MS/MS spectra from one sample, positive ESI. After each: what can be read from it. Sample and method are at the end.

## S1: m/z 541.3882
# +++ (> 20 %)
79.054 [C6H7+], 81.070 [C6H9+], 91.054 [C7H7+], 93.070 [C7H9+], 95.049 [C6H7O+], 95.085 [C7H11+], 105.070 [C8H9+], 107.086 [C8H11+], 119.086 [C9H11+], 121.101 [C9H13+], 133.101 [C10H13+], 145.101 [C11H13+], 147.117 [C11H15+], 171.117 [C13H15+], 207.138 [C13H19O2+], 541.389 [C34H53O5+ (precursor)]
# ++ (5–20 %)
129.070 [C10H9+], 161.132 [C12H17+]
Annotation: The ion is C34H53O5+. Elutes at 826 s.

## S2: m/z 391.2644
# +++ (> 20 %)
81.070 [C6H9+], 91.054 [C7H7+], 93.070 [C7H9+], 95.049, 95.086 [C7H11+], 105.070 [C8H9+], 107.086 [C8H11+], 119.086 [C9H11+], 121.101 [C9H13+], 131.085 [C10H11+], 133.101, 143.086, 145.101 [C11H13+], 149.024 [C8H5O3+], 157.101, 169.101 [C13H13+], 171.117, 209.133
Annotation: Level 4: C24H35FO3 | [M+H]+. Elutes at 738 s.

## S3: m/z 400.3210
# +++ (> 20 %)
121.065 [C8H9O+], 138.091 [C8H12NO+]
# ++ (5–20 %)
93.070 [C7H9+], 400.318 [C26H42NO2+ (precursor)]
# + (≤ 5 %)
81.070 [C6H9+], 83.086 [C6H11+], 91.054 [C7H7+], 95.049, 95.086 [C7H11+], 97.101 [C7H13+], 103.054 [C8H7+], 107.085 [C8H11+], 109.101 [C8H13+], 121.101 [C9H13+], 123.117 [C9H15+], 133.101 [C10H13+], 136.076 [C8H10NO+], 245.226 [C18H29+ (loss of C8H13NO2)]
Annotation: Lipid FA 18:2 amide of tyramine (C26H41NO2, [M+H]+), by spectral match. Class: N-acyl amide. Elutes at 823 s.

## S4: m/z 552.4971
# +++ (> 20 %)
262.253 [C18H32N+]
# ++ (5–20 %)
79.054 [C6H7+], 81.070 [C6H9+], 91.054 [C7H7+], 93.070 [C7H9+], 94.065 [C6H8N+], 95.085 [C7H11+], 105.070 [C8H9+], 107.085 [C8H11+], 109.101 [C8H13+], 119.086 [C9H11+], 121.101 [C9H13+], 133.101 [C10H13+], 135.117 [C10H15+], 145.101 [C11H13+], 175.148 [C13H19+], 250.253 [C17H32N+], 280.263 [C18H34NO+]
Annotation: Best ion formula, uncertain: C34H66NO4+. Elutes at 801 s.

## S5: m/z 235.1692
# +++ (> 20 %)
91.054 [C7H7+ (loss of C8H16O2)], 93.070 [C7H9+ (loss of C8H14O2)], 105.070 [C8H9+ (loss of C7H14O2)], 147.117 [C11H15+ (loss of C4H8O2)], 161.133 [C12H17+ (loss of C3H6O2)], 171.117 [C13H15+ (loss of C2H8O2)], 189.127 [C13H17O+ (loss of C2H6O)], 235.169 [C15H23O2+ (precursor)]
# ++ (5–20 %)
79.054 [C6H7+ (loss of C9H16O2)], 81.070 [C6H9+ (loss of C9H14O2)], 95.086 [C7H11+ (loss of C8H12O2)], 107.086 [C8H11+ (loss of C7H12O2)], 119.086 [C9H11+ (loss of C6H12O2)], 129.070 [C10H9+ (loss of C5H14O2)], 133.101 [C10H13+ (loss of C5H10O2)], 143.086, 145.101 [C11H13+ (loss of C4H10O2)]
# + (≤ 5 %)
121.101 [C9H13+ (loss of C6H10O2)]
Annotation: The ion is C15H23O2+. Elutes at 732 s.

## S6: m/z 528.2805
# +++ (> 20 %)
81.070 [C6H9+], 93.070 [C7H9+], 109.065 [C7H9O+], 131.086 [C10H11+], 135.080 [C9H11O+], 217.159 [C15H21O+], 273.185 [C18H25O2+], 291.195 [C18H27O3+], 319.227 [C20H31O3+], 447.201 [C24H31O8+ (loss of C2H11NO2)]
# ++ (5–20 %)
79.054 [C6H7+], 91.054 [C7H7+], 95.049 [C6H7O+], 95.086 [C7H11+], 105.070 [C8H9+], 107.086 [C8H11+], 113.060 [C6H9O2+], 159.117 [C12H15+]
Annotation: Likely formula C26H38O10 ([M+NH4]+, ion C26H42NO10+). Elutes at 697 s.

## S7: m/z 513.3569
# +++ (> 20 %)
79.054 [C6H7+], 81.070 [C6H9+], 91.054 [C7H7+], 93.070 [C7H9+], 95.049 [C6H7O+], 95.086 [C7H11+], 105.070 [C8H9+], 107.085 [C8H11+], 119.086 [C9H11+], 121.101 [C9H13+], 147.117 [C11H15+], 171.117 [C13H15+], 207.138, 513.357 [C32H49O5+ (precursor)]
# ++ (5–20 %)
117.070 [C9H9+], 129.070 [C10H9+], 133.101 [C10H13+], 145.101 [C11H13+]
Annotation: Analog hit: Enoxolone | CC1(C(=O)O)CCC2(C)CCC3(C)C(=C2C1)CC(=O)C1C2(C)CCC(O)C(C)(C)C2CCC13C | [M+H]+ | delta +42.0106 | +C2H2O. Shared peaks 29, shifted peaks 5. Ion C32H49O5+, neutral C32H48O5. The scaffold is a hypothesis. Elutes at 791 s.

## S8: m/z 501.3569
# +++ (> 20 %)
79.054 [C6H7+], 81.070 [C6H9+], 91.054 [C7H7+], 93.070 [C7H9+], 95.085 [C7H11+], 105.070 [C8H9+], 107.085 [C8H11+], 121.101 [C9H13+], 131.085 [C10H11+], 133.101 [C10H13+], 149.132 [C11H17+], 501.358 [C31H49O5+ (precursor)]
# ++ (5–20 %)
83.086 [C6H11+], 117.070 [C9H9+], 119.085 [C9H11+], 135.117 [C10H15+], 145.101 [C11H13+], 159.117 [C12H15+]
Annotation: The ion is C31H49O5+. Elutes at 805 s.

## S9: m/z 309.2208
# +++ (> 20 %)
79.054 [C6H7+], 81.070 [C6H9+], 91.054 [C7H7+], 93.070 [C7H9+], 95.049 [C6H7O+], 95.086 [C7H11+], 105.070 [C8H9+], 107.086 [C8H11+], 119.086 [C9H11+ (loss of C13H18O)], 121.101 [C9H13+ (loss of C13H16O)], 131.086 [C10H11+ (loss of C12H18O)], 133.101 [C10H13+ (loss of C12H16O)], 143.086 [C11H11+ (loss of C11H18O)], 145.101 [C11H13+ (loss of C11H16O)], 157.101 [C12H13+ (loss of C10H16O)], 159.117 [C12H15+ (loss of C10H14O)], 171.117 [C13H15+ (loss of C9H14O)], 309.220 [C22H29O+ (precursor)]
Annotation: The ion is C22H29O+. Elutes at 747 s.

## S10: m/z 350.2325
# +++ (> 20 %)
79.054 [C6H7+], 81.070 [C6H9+], 93.070 [C7H9+], 97.101 [C7H13+], 105.070 [C8H9+], 119.086 [C9H11+], 121.101 [C9H13+], 125.096 [C8H13O+], 273.185 [C18H25O2+ (loss of C2H7NO2)], 290.211 [C18H28NO2+ (loss of C2H4O2)], 291.195 [C18H27O3+ (loss of C2H5NO)], 308.221 [C18H30NO3+ (loss of C2H2O)], 332.222 [C20H30NO3+ (loss of H2O)], 350.234 [C20H32NO4+ (precursor)]
# ++ (5–20 %)
95.086 [C7H11+], 107.086 [C8H11+], 145.102 [C11H13+], 223.133 [C13H19O3+ (loss of C7H13NO)]
Annotation: The ion is C20H32NO4+. Elutes at 695 s.

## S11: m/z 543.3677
# +++ (> 20 %)
79.054 [C6H7+], 81.070 [C6H9+], 91.054 [C7H7+], 93.070 [C7H9+], 95.086 [C7H11+], 105.070 [C8H9+], 107.085 [C8H11+], 119.086 [C9H11+], 121.101 [C9H13+], 135.117 [C10H15+], 145.101 [C11H13+], 163.112 [C11H15O+], 227.128 [C12H19O4+], 543.365 [C33H51O6+ (precursor)]
# ++ (5–20 %)
117.070 [C9H9+], 131.086 [C10H11+], 133.101 [C10H13+], 181.122 [C11H17O2+]
Annotation: The ion is C33H51O6+. Elutes at 782 s.

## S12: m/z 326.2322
# +++ (> 20 %)
81.070 [C6H9+], 91.054 [C7H7+], 93.070 [C7H9+], 105.070 [C8H9+], 107.085 [C8H11+], 109.101 [C8H13+], 133.101 [C10H13+ (loss of C8H19NO4)], 151.112 [C10H15O+ (loss of C8H17NO3)]
# ++ (5–20 %)
79.055 [C6H7+], 87.080 [C5H11O+], 95.086 [C7H11+], 123.117 [C9H15+], 169.123 [C10H17O2+ (loss of C8H15NO2)], 291.195 [C18H27O3+ (loss of H2O + NH3)]
# + (≤ 5 %)
83.049, 109.065, 135.117 [C10H15+ (loss of C8H17NO4)], 273.184 [C18H25O2+ (loss of 2 H2O + NH3)]
Annotation: The ion is C18H32NO4+. Elutes at 716 s.

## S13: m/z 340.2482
# +++ (> 20 %)
81.070 [C6H9+], 91.054 [C7H7+], 93.070 [C7H9+], 105.070 [C8H9+], 107.085 [C8H11+], 109.101 [C8H13+], 133.101 [C10H13+], 151.112 [C10H15O+ (loss of C9H19NO3)]
# ++ (5–20 %)
79.054 [C6H7+], 83.049 [C5H7O+], 95.049 [C6H7O+], 95.086 [C7H11+], 109.065 [C7H9O+], 119.086 [C9H11+], 121.065 [C8H9O+], 123.117 [C9H15+], 179.106 [C11H15O2+ (loss of C8H19NO2)], 183.138 [C11H19O2+ (loss of C8H15NO2)]
Annotation: The ion is C19H34NO4+. Elutes at 775 s.

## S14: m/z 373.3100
# +++ (> 20 %)
81.070 [C6H9+], 93.070 [C7H9+], 95.049 [C6H7O+], 95.085 [C7H11+], 99.044 [C5H7O2+], 105.070 [C8H9+], 107.085 [C8H11+], 109.101 [C8H13+], 119.086 [C9H11+], 121.101 [C9H13+], 123.117 [C9H15+], 133.101 [C10H13+], 135.117 [C10H15+], 149.132 [C11H17+], 163.148 [C12H19+], 355.300 [C25H39O+ (loss of H2O)], 373.310 [C25H41O2+ (precursor)]
# ++ (5–20 %)
147.117 [C11H15+]
Annotation: The ion is C25H41O2+. Elutes at 803 s.

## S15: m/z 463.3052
# +++ (> 20 %)
79.054 [C6H7+], 81.070 [C6H9+], 91.054 [C7H7+], 93.070 [C7H9+], 95.086 [C7H11+], 105.070 [C8H9+], 107.086 [C8H11+], 117.070 [C9H9+], 119.086 [C9H11+], 131.086 [C10H11+], 133.101 [C10H13+], 145.101 [C11H13+], 277.138, 353.248 [C24H33O2+ (loss of C3H10O4)], 371.259 [C24H35O3+ (loss of C3H8O3)], 389.269 [C24H37O4+ (loss of C3H6O2)], 445.295 [C27H41O5+ (loss of H2O)], 463.310 [C27H43O6+ (precursor)]
Annotation: The ion is C27H43O6+. Elutes at 707 s.

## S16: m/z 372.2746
# +++ (> 20 %)
79.054 [C6H7+], 81.070 [C6H9+], 83.086 [C6H11+], 91.054 [C7H7+], 93.070 [C7H9+], 95.049 [C6H7O+], 95.086 [C7H11+], 105.070 [C8H9+], 107.085 [C8H11+], 109.101 [C8H13+], 111.080 [C7H11O+], 119.086 [C9H11+], 121.101 [C9H13+], 131.086 [C10H11+], 133.101 [C10H13+], 135.117 [C10H15+], 149.096 [C10H13O+], 173.117
Annotation: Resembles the [M+NH4]+ spectrum of MG 18:3 (m/z 370.2952); the precursor differs by +O -CH2. (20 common, 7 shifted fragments) Likely C20H34O5, observed as [M+NH4]+. The formula is firmer than the structure. Elutes at 720 s.

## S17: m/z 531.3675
# +++ (> 20 %)
79.054 [C6H7+], 81.070 [C6H9+], 91.054 [C7H7+], 93.070 [C7H9+], 95.049 [C6H7O+], 95.085 [C7H11+], 105.070 [C8H9+], 107.086 [C8H11+], 119.085 [C9H11+], 121.101 [C9H13+], 133.101 [C10H13+], 135.117 [C10H15+], 145.101 [C11H13+], 147.117 [C11H15+], 171.117 [C13H15+], 281.174 [C16H25O4+], 307.226 [C19H31O3+], 513.357 [C32H49O5+ (loss of H2O)]
Annotation: The ion is C32H51O6+. Elutes at 790 s.

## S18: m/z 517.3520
# +++ (> 20 %)
79.054 [C6H7+], 81.034 [C5H5O+], 81.070 [C6H9+], 83.086 [C6H11+], 91.054 [C7H7+], 93.070 [C7H9+], 95.049 [C6H7O+], 95.086 [C7H11+], 105.070 [C8H9+], 107.086 [C8H11+], 119.086 [C9H11+], 121.101 [C9H13+], 131.086 [C10H11+], 133.101 [C10H13+], 147.117 [C11H15+], 193.122 [C12H17O2+], 211.133 [C12H19O3+], 517.352 [C31H49O6+ (precursor)]
Annotation: The ion is C31H49O6+. Elutes at 723 s.

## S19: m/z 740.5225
# +++ (> 20 %)
81.070 [C6H9+], 95.086 [C7H11+], 599.504 [C39H67O4+ (loss of C2H8NO4P)]
# ++ (5–20 %)
79.054 [C6H7+], 83.086 [C6H11+], 91.054 [C7H7+], 93.070 [C7H9+], 105.070 [C8H9+], 107.085 [C8H11+], 109.101 [C8H13+], 121.101 [C9H13+], 123.117 [C9H15+], 133.101 [C10H13+], 306.278 [C20H36NO+]
# + (≤ 5 %)
119.086 [C9H11+], 135.117, 263.236, 447.346
Annotation: phosphatidylethanolamine; PE 36:4; C41H74NO8P; [M+H]+. Sum composition; the individual chains are not resolved. Elutes at 815 s.

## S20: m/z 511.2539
# +++ (> 20 %)
79.054 [C6H7+], 81.070 [C6H9+], 91.054 [C7H7+], 93.070 [C7H9+], 95.049 [C6H7O+], 105.070 [C8H9+], 107.086 [C8H11+], 109.065 [C7H9O+], 113.060 [C6H9O2+], 131.086 [C10H11+], 135.081 [C9H11O+], 159.117 [C12H15+], 161.096 [C11H13O+], 217.159 [C15H21O+], 273.185 [C18H25O2+], 291.195 [C18H27O3+], 319.227 [C20H31O3+ (loss of C6H8O7)], 447.202 [C24H31O8+ (loss of C2H8O2)]
Annotation: The ion is C26H39O10+. Elutes at 698 s.

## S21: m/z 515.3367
# +++ (> 20 %)
79.054 [C6H7+], 81.070 [C6H9+], 93.070 [C7H9+], 95.086 [C7H11+], 107.086 [C8H11+], 121.101 [C9H13+], 135.117 [C10H15+], 145.101 [C11H13+], 163.112 [C11H15O+], 227.128 [C12H19O4+], 515.337 [C31H47O6+ (precursor)]
# ++ (5–20 %)
91.054 [C7H7+], 95.049 [C6H7O+], 105.070 [C8H9+], 117.070 [C9H9+], 119.086 [C9H11+], 133.101 [C10H13+], 181.122 [C11H17O2+]
Annotation: The ion is C31H47O6+. Elutes at 742 s.

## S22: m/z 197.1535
# +++ (> 20 %)
81.070 [C6H9+ (loss of C6H12O2)], 83.049 [C5H7O+ (loss of C7H14O)], 91.054 [C7H7+ (loss of C5H14O2)], 93.070 [C7H9+ (loss of C5H12O2)], 105.070 [C8H9+ (loss of C4H12O2)], 107.085 [C8H11+ (loss of C4H10O2)], 109.101 [C8H13+ (loss of C4H8O2)], 123.117 [C9H15+ (loss of C3H6O2)], 133.101 [C10H13+ (loss of C2H8O2)], 151.112 [C10H15O+ (loss of C2H6O)]
# ++ (5–20 %)
71.049 [C4H7O+ (loss of C8H14O)], 79.054 [C6H7+ (loss of C6H14O2)], 95.049 [C6H7O+ (loss of C6H14O)], 95.085 [C7H11+ (loss of C5H10O2)], 97.065 [C6H9O+ (loss of C6H12O)], 99.080 [C6H11O+ (loss of C6H10O)], 109.065 [C7H9O+ (loss of C5H12O)]
# + (≤ 5 %)
85.065 [C5H9O+ (loss of C7H12O)]
Annotation: Level 3: related to the [M+H-H2O]+ ion of 3-hydroxy-4-decenoic acid, CCCCCC=CC(O)CC(=O)O, with +C2H4 (+28.0313 Da). (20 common, 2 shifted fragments) Ion formula C12H21O2+. Reads as C2H4 more (chain two carbons longer, or two methyls). Elutes at 792 s.

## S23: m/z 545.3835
# +++ (> 20 %)
79.054 [C6H7+], 81.034 [C5H5O+], 81.070 [C6H9+], 83.086 [C6H11+], 91.054 [C7H7+], 93.070 [C7H9+], 95.049 [C6H7O+], 95.086 [C7H11+], 105.070 [C8H9+], 107.086 [C8H11+], 119.086 [C9H11+], 121.101 [C9H13+], 133.101 [C10H13+], 147.117 [C11H15+], 193.122 [C12H17O2+], 211.133 [C12H19O3+], 527.374 [C33H51O5+ (loss of H2O)], 545.384 [C33H53O6+ (precursor)]
Annotation: The ion is C33H53O6+. Elutes at 722 s.

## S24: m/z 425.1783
# +++ (> 20 %)
81.070 [C6H9+], 287.037 [C9H12NaO9+ (loss of C10H18)], 289.053 [C9H14NaO9+ (loss of C10H16)], 425.177 [C19H30NaO9+ (precursor)]
# ++ (5–20 %)
79.054 [C6H7+], 93.070 [C7H9+], 95.086 [C7H11+], 97.028 [C5H5O2+], 107.086 [C8H11+], 109.101 [C8H13+], 119.085 [C9H11+], 121.101 [C9H13+], 123.081 [C8H11O+], 127.000 [C3H4NaO4+], 133.101 [C10H13+], 135.116 [C10H15+], 185.042 [C6H10NaO5+]
# + (≤ 5 %)
123.117 [C9H15+]
Annotation: Likely formula C19H30O9 ([M+Na]+, ion C19H30NaO9+). Elutes at 733 s.
Chance of each structure for C19H30O9 [M+Na]+: C=CC(C)(CCC=C(C)C)OC1OC(COC(=O)CC(=O)O)C(O)C(O)C1O, p=23% | CC(C)=CCCC(C)=CCOC1OC(COC(=O)CC(=O)O)C(O)C(O)C1O, p=16% | something else, p=61%

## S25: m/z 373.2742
# +++ (> 20 %)
79.054 [C6H7+], 81.070 [C6H9+], 91.054 [C7H7+], 93.070 [C7H9+], 95.049 [C6H7O+], 105.070 [C8H9+], 107.086 [C8H11+], 109.101 [C8H13+], 117.070 [C9H9+], 119.086 [C9H11+], 121.101 [C9H13+], 131.085 [C10H11+], 133.101 [C10H13+], 135.117 [C10H15+], 157.101 [C12H13+], 327.232 [C22H31O2+ (loss of C2H6O)], 332.139, 373.275 [C24H37O3+ (precursor)]
Annotation: The ion is C24H37O3+. Elutes at 714 s.

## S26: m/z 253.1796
# +++ (> 20 %)
79.054 [C6H7+ (loss of C9H18O3)], 81.070 [C6H9+ (loss of C9H16O3)], 83.049 [C5H7O+ (loss of C10H18O2)], 91.054 [C7H7+ (loss of C8H18O3)], 93.070 [C7H9+ (loss of C8H16O3)], 95.049 [C6H7O+ (loss of C9H18O2)], 95.086 [C7H11+ (loss of C8H14O3)], 105.070 [C8H9+ (loss of C7H16O3)], 107.085 [C8H11+ (loss of C7H14O3)], 119.086 [C9H11+ (loss of C6H14O3)], 129.070 [C10H9+ (loss of C5H16O3)], 147.117 [C11H15+ (loss of C4H10O3)], 161.133 [C12H17+ (loss of C3H8O3)], 171.117 [C13H15+ (loss of C2H10O3)], 189.127 [C13H17O+ (loss of C2H8O2)], 207.138 [C13H19O2+ (loss of C2H6O)]
# ++ (5–20 %)
133.101 [C10H13+ (loss of C5H12O3)], 145.101
Annotation: The ion is C15H25O3+. Elutes at 731 s.

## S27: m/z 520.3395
# +++ (> 20 %)
86.097 [C5H12N+], 184.073 [C5H15NO4P+]
# ++ (5–20 %)
125.000 [C2H6O4P+]
# + (≤ 5 %)
104.107, 520.340 [C26H51NO7P+ (precursor)]
Annotation: Likely formula C26H50NO7P ([M+H]+, ion C26H51NO7P+). Likely class: Glycerophospholipids. Elutes at 719 s.

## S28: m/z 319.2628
# +++ (> 20 %)
79.054 [C6H7+], 81.070 [C6H9+], 93.070 [C7H9+], 95.085 [C7H11+], 107.085 [C8H11+], 121.101 [C9H13+ (loss of C12H22O2)], 135.117 [C10H15+ (loss of C11H20O2)], 149.133 [C11H17+ (loss of C10H18O2)], 277.216 [C18H29O2+ (loss of C3H6)], 319.263 [C21H35O2+ (precursor)]
# ++ (5–20 %)
89.060, 91.054 [C7H7+], 105.070 [C8H9+], 109.101 [C8H13+], 119.086 [C9H11+], 133.101 [C10H13+ (loss of C11H22O2)], 147.117 [C11H15+ (loss of C10H20O2)], 163.148 [C12H19+ (loss of C9H16O2)]
Annotation: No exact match. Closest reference: FA 18:3;O ([M+H-H2O]+ 277.2162), shifted by +42.0470 (+C3H6). (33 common, 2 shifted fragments) Ion formula C21H35O2+. Probably C3H6 more (longer chain); the site is not known. Treat the relationship as a lead only. Elutes at 810 s.

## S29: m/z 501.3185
# +++ (> 20 %)
79.054 [C6H7+], 81.070 [C6H9+], 93.070 [C7H9+], 107.086 [C8H11+], 121.101 [C9H13+], 501.320 [C28H46NaO6+ (precursor)]
# ++ (5–20 %)
83.086, 91.054 [C7H7+], 95.049 [C6H7O+], 95.086 [C7H11+], 105.070 [C8H9+], 109.101 [C8H13+], 117.070 [C9H9+], 119.086 [C9H11+], 131.085 [C10H11+], 133.101 [C10H13+], 149.133 [C11H17+], 159.117 [C12H15+]
Annotation: Level 3: related to the [M+Na]+ ion of [(2E,6Z,10Z)-7,11-bis(acetyloxymethyl)-3,15-dimethylhexadeca-2,6,10,14-tetraenyl] acetate, CC(=O)OCC=C(C)CCC=C(CCC=C(CCC=C(C)C)COC(C)=O)COC(C)=O, with +C2H6 (+30.0470 Da). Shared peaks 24, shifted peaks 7. Ion C28H46NaO6+, neutral C28H46O6. The link is tentative. Elutes at 786 s.

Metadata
Species: Solanum lycopersicum
Instrument: Q Exactive
Study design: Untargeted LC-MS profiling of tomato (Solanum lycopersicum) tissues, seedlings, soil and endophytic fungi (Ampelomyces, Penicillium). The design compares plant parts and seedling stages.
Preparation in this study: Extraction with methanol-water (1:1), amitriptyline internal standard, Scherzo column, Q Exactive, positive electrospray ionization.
Extract: methanol-water (1:1)
Material: Leaves
Method: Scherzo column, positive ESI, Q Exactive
Dataset: Tomato Endophyte Positive Mode
MassIVE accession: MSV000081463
